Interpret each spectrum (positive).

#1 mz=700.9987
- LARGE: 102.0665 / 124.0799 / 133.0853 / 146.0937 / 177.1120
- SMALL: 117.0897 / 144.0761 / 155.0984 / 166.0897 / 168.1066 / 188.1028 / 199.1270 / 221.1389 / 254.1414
Ion C18H21BrF3N4O17+; neutral C18H20BrF3N4O17, RDBE 9; structure open. Retention time: 8.4 min.
Assigned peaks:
188.1028 = C7H14N3O3+
144.0761 = C5H10N3O2+
117.0897 = C6H13O2+
102.0665 = C3H8N3O+

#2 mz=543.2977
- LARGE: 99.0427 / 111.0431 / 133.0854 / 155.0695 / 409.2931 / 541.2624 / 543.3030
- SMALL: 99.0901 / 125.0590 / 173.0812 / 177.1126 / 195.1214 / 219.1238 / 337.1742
Likely formula C24H46O13 ([M+H]+, ion C24H47O13+). Retention time: 4.7 min.
Possible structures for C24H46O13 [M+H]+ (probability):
O=C(CCCCC(=O)OCCOCCOCCOCCOCCO)OCCOCCOCCOCCO (in silico) (0.15)
O=C(O)CCCCC(=O)OCCOCCOCCOCCOCCOCCOCCOCCOCCO (0.07)
none of these (0.78)
Assigned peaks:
543.3030 = precursor
219.1238 = C10H19O5+
195.1214 = C8H19O5+
173.0812 = C8H13O4+
155.0695 = C8H11O3+
125.0590 = C7H9O2+
111.0431 = C6H7O2+
99.0427 = C5H7O2+

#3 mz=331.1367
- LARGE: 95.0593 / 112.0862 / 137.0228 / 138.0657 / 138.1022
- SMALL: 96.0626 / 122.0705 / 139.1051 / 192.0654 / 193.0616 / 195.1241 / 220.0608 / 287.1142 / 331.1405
Likely formula C16H18N4O4 ([M+H]+, ion C16H19N4O4+). Class: Carboxylic acids and derivatives. Retention time: 4.8 min.
Possible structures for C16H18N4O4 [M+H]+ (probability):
CC1OC(c2cccc(O)c2O)=NC1C(=O)NCCc1cnc[nH]1 (0.15)
none of these (0.85)
Assigned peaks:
331.1405 = precursor
287.1142 = C14H15N4O3+ (loss of C2H4O)
220.0608 = C11H10NO4+
195.1241 = C9H15N4O+
192.0654 = C10H10NO3+
138.1022 = C7H12N3+
138.0657 = C6H8N3O+
137.0228 = C7H5O3+
122.0705 = C6H8N3+
112.0862 = C5H10N3+
95.0593 = C5H7N2+

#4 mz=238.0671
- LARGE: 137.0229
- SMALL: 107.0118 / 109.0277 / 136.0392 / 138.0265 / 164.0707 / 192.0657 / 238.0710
Likely formula C11H11NO5 ([M+H]+, ion C11H12NO5+). Class: Carboxylic acids and derivatives. Retention time: 4.7 min.
Possible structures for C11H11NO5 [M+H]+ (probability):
CC1OC(c2cccc(O)c2O)=NC1C(=O)O (0.19)
none of these (0.81)
Assigned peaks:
238.0710 = precursor
192.0657 = C10H10NO3+ (loss of CH2O2)
137.0229 = C7H5O3+
109.0277 = C6H5O2+

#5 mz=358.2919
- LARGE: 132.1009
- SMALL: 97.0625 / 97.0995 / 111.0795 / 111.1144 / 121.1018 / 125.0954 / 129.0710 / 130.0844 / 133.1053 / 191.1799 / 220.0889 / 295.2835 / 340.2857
The ion is C20H40NO4+. Class: Carboxylic acids and derivatives. Retention time: 10.9 min.
Assigned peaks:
340.2857 = C20H38NO3+ (loss of H2O)
191.1799 = C14H23+
132.1009 = C6H14NO2+
130.0844 = C6H12NO2+
125.0954 = C8H13O+
111.0795 = C7H11O+
97.0995 = C7H13+
97.0625 = C6H9O+

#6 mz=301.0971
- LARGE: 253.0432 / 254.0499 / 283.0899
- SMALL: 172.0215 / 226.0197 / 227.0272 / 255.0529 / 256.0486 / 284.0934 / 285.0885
Likely formula C16H16N2O2S ([M+H]+, ion C16H17N2O2S+). Retention time: 8.6 min.
Assigned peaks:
283.0899 = C16H15N2OS+ (loss of H2O)
253.0432 = C14H9N2OS+ (loss of C2H8O)
227.0272 = C12H7N2OS+ (loss of C4H10O)
172.0215 = C10H6NS+

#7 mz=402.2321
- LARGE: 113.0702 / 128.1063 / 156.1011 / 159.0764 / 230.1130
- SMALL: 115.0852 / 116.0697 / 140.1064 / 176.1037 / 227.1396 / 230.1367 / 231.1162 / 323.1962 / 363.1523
Likely formula C17H31N5O6 ([M+H]+, ion C17H32N5O6+). Retention time: 4.1 min.
Possible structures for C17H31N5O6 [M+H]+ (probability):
Lipocitide 401.2, CC(=O)NC(CC(C)C)C(=O)NC(C)C(=O)NC(CCCNC(N)=O)C(=O)O (0.10)
none of these (0.90)
Assigned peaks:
230.1367 = C11H20NO4+
230.1130 = C9H16N3O4+
159.0764 = C6H11N2O3+
156.1011 = C8H14NO2+
140.1064 = C8H14NO+
128.1063 = C7H14NO+
116.0697 = C5H10NO2+
115.0852 = C5H11N2O+
113.0702 = C5H9N2O+

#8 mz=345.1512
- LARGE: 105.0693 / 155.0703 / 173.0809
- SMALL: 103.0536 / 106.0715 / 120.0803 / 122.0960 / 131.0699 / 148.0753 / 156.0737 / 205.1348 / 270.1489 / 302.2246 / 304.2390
The ion is C16H25O8+. This ion alone may not settle the call. Retention time: 7.5 min.
Assigned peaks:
173.0809 = C8H13O4+
155.0703 = C8H11O3+
105.0693 = C8H9+
103.0536 = C8H7+

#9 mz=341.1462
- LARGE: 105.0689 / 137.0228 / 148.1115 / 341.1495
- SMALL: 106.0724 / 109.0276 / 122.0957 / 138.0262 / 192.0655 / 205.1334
Likely formula C19H20N2O4 ([M+H]+, ion C19H21N2O4+). Class: Carboxylic acids and derivatives. Retention time: 8.1 min.
Assigned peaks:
341.1495 = precursor
205.1334 = C12H17N2O+
192.0655 = C10H10NO3+
148.1115 = C10H14N+
137.0228 = C7H5O3+
122.0957 = C8H12N+
109.0276 = C6H5O2+
105.0689 = C8H9+

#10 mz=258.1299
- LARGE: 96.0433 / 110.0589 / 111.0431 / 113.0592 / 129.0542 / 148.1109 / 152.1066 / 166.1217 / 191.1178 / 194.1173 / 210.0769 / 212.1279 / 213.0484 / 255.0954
The ion is C12H20NO5+. Retention time: 4.9 min.
Assigned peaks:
212.1279 = C11H18NO3+ (loss of CH2O2)
210.0769 = C10H12NO4+ (loss of C2H8O)
194.1173 = C11H16NO2+ (loss of CH2O2 + H2O)
166.1217 = C10H16NO+ (loss of C2H4O4)
152.1066 = C9H14NO+
148.1109 = C10H14N+
129.0542 = C6H9O3+
113.0592 = C6H9O2+
111.0431 = C6H7O2+
110.0589 = C6H8NO+
96.0433 = C5H6NO+

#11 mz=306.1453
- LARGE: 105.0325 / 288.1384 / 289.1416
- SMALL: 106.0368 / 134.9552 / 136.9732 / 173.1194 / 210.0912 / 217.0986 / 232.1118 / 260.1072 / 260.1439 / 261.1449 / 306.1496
Formula only (level 4): C20H19NO2, [M+H]+. Retention time: 7.7 min.
Assigned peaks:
306.1496 = precursor
288.1384 = C20H18NO+ (loss of H2O)
260.1439 = C19H18N+ (loss of CH2O2)
260.1072 = C18H14NO+ (loss of C2H6O)
232.1118 = C17H14N+ (loss of C3H6O2)
105.0325 = C7H5O+

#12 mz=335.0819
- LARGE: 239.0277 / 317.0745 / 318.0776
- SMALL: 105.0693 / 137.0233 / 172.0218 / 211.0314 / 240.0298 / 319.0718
Likely formula C19H14N2O2S ([M+H]+, ion C19H15N2O2S+). Retention time: 8.5 min.
Assigned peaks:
317.0745 = C19H13N2OS+ (loss of H2O)
239.0277 = C13H7N2OS+ (loss of C6H8O)
172.0218 = C10H6NS+
105.0693 = C8H9+

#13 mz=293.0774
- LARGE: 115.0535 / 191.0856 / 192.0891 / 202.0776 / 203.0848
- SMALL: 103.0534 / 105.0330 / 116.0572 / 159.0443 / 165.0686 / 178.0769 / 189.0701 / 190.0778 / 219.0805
Likely formula C18H12O4 ([M+H]+, ion C18H13O4+). Retention time: 9.5 min.
Possible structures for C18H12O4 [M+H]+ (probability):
O=C1OC(=O)C2C1C1OC2(c2ccccc2)c2ccccc21 (0.17)
Ralfuranone I, O=C(O)C1=C(c2ccccc2)C(=Cc2ccccc2)C(=O)O1 (0.14)
3,6-diphenylcyclohexane-1,2,4,5-tetrone, O=C1C(=O)C(c2ccccc2)C(=O)C(=O)C1c1ccccc1 (0.04)
none of these (0.65)
Assigned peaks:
219.0805 = C16H11O+ (loss of C2H2O3)
203.0848 = C16H11+ (loss of C2H2O4)
191.0856 = C15H11+
189.0701 = C15H9+
165.0686 = C13H9+
159.0443 = C10H7O2+
115.0535 = C9H7+
105.0330 = C7H5O+
103.0534 = C8H7+

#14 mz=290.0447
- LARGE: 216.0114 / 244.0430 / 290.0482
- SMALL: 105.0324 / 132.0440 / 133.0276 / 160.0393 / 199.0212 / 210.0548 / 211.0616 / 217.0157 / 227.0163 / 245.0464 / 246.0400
Likely formula C14H11NO4S ([M+H]+, ion C14H12NO4S+). Class: Naphthalenes. Retention time: 6.8 min.
Possible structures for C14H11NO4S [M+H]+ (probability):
O=C1C2=C(SCCC(C(=O)O)N2)C(=O)c2ccccc21 (in silico) (0.20)
none of these (0.80)
Assigned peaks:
290.0482 = precursor
244.0430 = C13H10NO2S+ (loss of CH2O2)
227.0163 = C13H7O2S+ (loss of CH5NO2)
216.0114 = C11H6NO2S+ (loss of C3H6O2)
199.0212 = C12H7OS+ (loss of C2H5NO3)
160.0393 = C9H6NO2+
133.0276 = C8H5O2+
132.0440 = C8H6NO+
105.0324 = C7H5O+

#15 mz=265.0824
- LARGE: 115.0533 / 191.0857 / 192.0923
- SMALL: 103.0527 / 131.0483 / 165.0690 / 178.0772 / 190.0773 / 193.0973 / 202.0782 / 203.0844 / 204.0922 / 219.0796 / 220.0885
Level 3: related to the [M+H]+ ion of xenofuranone, COC1=C(c2ccccc2)C(Cc2ccccc2)OC1=O, with -CH4 (-16.0313 Da). (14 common, 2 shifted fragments) Ion C17H13O3+, neutral C17H12O3. The scaffold is a hypothesis. Retention time: 9.5 min.
Assigned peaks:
219.0796 = C16H11O+ (loss of CH2O2)
203.0844 = C16H11+ (loss of CH2O3)
191.0857 = C15H11+ (loss of C2H2O3)
165.0690 = C13H9+
131.0483 = C9H7O+
115.0533 = C9H7+
103.0527 = C8H7+

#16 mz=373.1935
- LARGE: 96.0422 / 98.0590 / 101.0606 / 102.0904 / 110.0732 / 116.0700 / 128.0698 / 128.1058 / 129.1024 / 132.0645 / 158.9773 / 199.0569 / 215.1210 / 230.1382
The ion is C17H29N2O7+. This ion alone may not settle the call. Retention time: 2.0 min.
Assigned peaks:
230.1382 = C11H20NO4+
132.0645 = C5H10NO3+
129.1024 = C6H13N2O+
128.1058 = C7H14NO+
128.0698 = C6H10NO2+
116.0700 = C5H10NO2+
102.0904 = C5H12NO+
101.0606 = C5H9O2+
98.0590 = C5H8NO+
96.0422 = C5H6NO+

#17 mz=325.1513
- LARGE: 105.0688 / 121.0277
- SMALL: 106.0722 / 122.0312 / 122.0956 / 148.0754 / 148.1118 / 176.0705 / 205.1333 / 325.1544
Likely formula C19H20N2O3 ([M+H]+, ion C19H21N2O3+). Class: Carboxylic acids and derivatives. Retention time: 9.2 min.
Possible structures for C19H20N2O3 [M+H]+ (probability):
CC1OC(c2ccccc2O)=NC1C(=O)NCCc1ccccc1 (0.50)
none of these (0.50)
Assigned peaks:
325.1544 = precursor
205.1333 = C12H17N2O+
176.0705 = C10H10NO2+
148.1118 = C10H14N+
148.0754 = C9H10NO+
122.0956 = C8H12N+
121.0277 = C7H5O2+
105.0688 = C8H9+

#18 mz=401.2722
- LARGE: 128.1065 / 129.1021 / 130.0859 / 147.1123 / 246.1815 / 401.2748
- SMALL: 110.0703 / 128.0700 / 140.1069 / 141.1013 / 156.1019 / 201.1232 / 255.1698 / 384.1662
Likely formula C19H36N4O5 ([M+H]+, ion C19H37N4O5+). Class: Polypeptides. Retention time: 3.7 min.
Possible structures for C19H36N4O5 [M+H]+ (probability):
CCC(C)C(NC(C)=O)C(=O)NC(C(=O)NC(CCCCN)C(=O)O)C(C)C (in silico) (0.06)
CC(=O)NC(CC(C)C)C(=O)NC(C(=O)NC(CCCCN)C(=O)O)C(C)C (in silico) (0.05)
none of these (0.89)
Assigned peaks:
401.2748 = precursor
201.1232 = C9H17N2O3+
156.1019 = C8H14NO2+
147.1123 = C6H15N2O2+
141.1013 = C7H13N2O+
140.1069 = C8H14NO+
130.0859 = C6H12NO2+
129.1021 = C6H13N2O+
128.1065 = C7H14NO+
128.0700 = C6H10NO2+
110.0703 = C5H8N3+

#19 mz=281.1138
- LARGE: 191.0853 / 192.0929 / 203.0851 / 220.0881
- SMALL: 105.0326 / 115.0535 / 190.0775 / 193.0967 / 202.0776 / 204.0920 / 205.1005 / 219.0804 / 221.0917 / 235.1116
Ion C18H17O3+; neutral C18H16O3, RDBE 11; structure open. Retention time: 9.5 min.
Assigned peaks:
235.1116 = C17H15O+ (loss of CH2O2)
219.0804 = C16H11O+ (loss of C2H6O2)
205.1005 = C16H13+ (loss of C2H4O3)
203.0851 = C16H11+ (loss of C2H6O3)
191.0853 = C15H11+ (loss of C3H6O3)
115.0535 = C9H7+
105.0326 = C7H5O+

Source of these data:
Species: Photorhabdus or Xenorhabdus
Acquired on: impact
Preparation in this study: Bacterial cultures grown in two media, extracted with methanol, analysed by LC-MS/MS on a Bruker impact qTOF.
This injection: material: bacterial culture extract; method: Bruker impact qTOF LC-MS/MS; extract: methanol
Project: PhotoXeno Thai screen
